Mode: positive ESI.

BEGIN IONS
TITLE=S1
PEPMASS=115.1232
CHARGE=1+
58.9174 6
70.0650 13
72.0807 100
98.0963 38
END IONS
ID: The ion is C6H15N2+. Estimated probability 1.00. RT = 657 s.
Assigned peaks: 98.0963 = C6H12N+; 72.0807 = C4H10N+; 70.0650 = C4H8N+

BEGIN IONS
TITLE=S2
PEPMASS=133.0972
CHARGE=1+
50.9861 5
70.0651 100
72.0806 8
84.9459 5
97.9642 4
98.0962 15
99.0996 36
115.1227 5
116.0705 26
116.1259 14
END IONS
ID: Likely formula C5H12N2O2 ([M+H]+, ion C5H13N2O2+). Likely class: Carboxylic acids and derivatives. Estimated probability 0.95. RT = 558 s.
Ranked candidates: Ornithine, NCCCC(N)C(=O)O as [M+H]+ (41%); Proline, O=C(O)C1CCCN1 as [M+NH4]+ (5%); other (54%)
Assigned peaks: 116.0705 = C5H10NO2+; 72.0806 = C4H10N+; 70.0651 = C4H8N+

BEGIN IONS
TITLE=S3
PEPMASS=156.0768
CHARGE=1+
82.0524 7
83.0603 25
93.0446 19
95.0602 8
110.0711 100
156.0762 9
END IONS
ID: [M+H]+ of histidine (C6H9N3O2); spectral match. NC(Cc1cnc[nH]1)C(=O)O. (Organic acids and derivatives > Carboxylic acids and derivatives). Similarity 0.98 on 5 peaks. RT = 420 s.
Assigned peaks: 156.0762 = C6H10N3O2+ (precursor); 110.0711 = C5H8N3+ histidine immonium; 95.0602 = C5H7N2+; 93.0446 = C5H5N2+; 83.0603 = C4H7N2+ (*Cc1cnc[nH]1)

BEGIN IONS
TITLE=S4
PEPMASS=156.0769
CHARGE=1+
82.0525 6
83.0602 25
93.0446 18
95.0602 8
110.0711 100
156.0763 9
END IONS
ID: Putatively histidine (C6H9N3O2, [M+H]+): NC(Cc1cnc[nH]1)C(=O)O. Belongs to Organic acids and derivatives / Carboxylic acids and derivatives. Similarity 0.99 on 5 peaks. RT = 394 s.
Assigned peaks: 156.0763 = C6H10N3O2+ (precursor); 110.0711 = C5H8N3+ histidine immonium; 95.0602 = C5H7N2+; 93.0446 = C5H5N2+; 83.0602 = C4H7N2+ (*Cc1cnc[nH]1)

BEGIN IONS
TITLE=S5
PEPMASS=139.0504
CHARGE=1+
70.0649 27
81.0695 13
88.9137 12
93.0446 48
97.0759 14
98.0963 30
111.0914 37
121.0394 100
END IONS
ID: Likely formula C6H6N2O2 ([M+H]+, ion C6H7N2O2+). Estimated probability 0.99. RT = 861 s.
Ranked candidates for C6H6N2O2 [M+H]+: Urocanic acid, O=C(O)C=Cc1cnc[nH]1 (36%); 2-aminonicotinic acid, Nc1ncccc1C(=O)O (5%); other (59%)
Assigned peaks: 121.0394 = C6H5N2O+; 93.0446 = C5H5N2+

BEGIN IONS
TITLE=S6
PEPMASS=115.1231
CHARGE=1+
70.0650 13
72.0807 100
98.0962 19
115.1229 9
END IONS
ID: The ion is C6H15N2+. Estimated probability 1.00. RT = 777 s.
Assigned peaks: 115.1229 = C6H15N2+ (precursor); 98.0962 = C6H12N+; 72.0807 = C4H10N+; 70.0650 = C4H8N+

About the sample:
MS platform: Thermo Fusion
Method: positive ion mode
Material: metabolite standards
Run type: standard
Dataset: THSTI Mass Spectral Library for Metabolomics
Tags: metabolomics, standards
Accession: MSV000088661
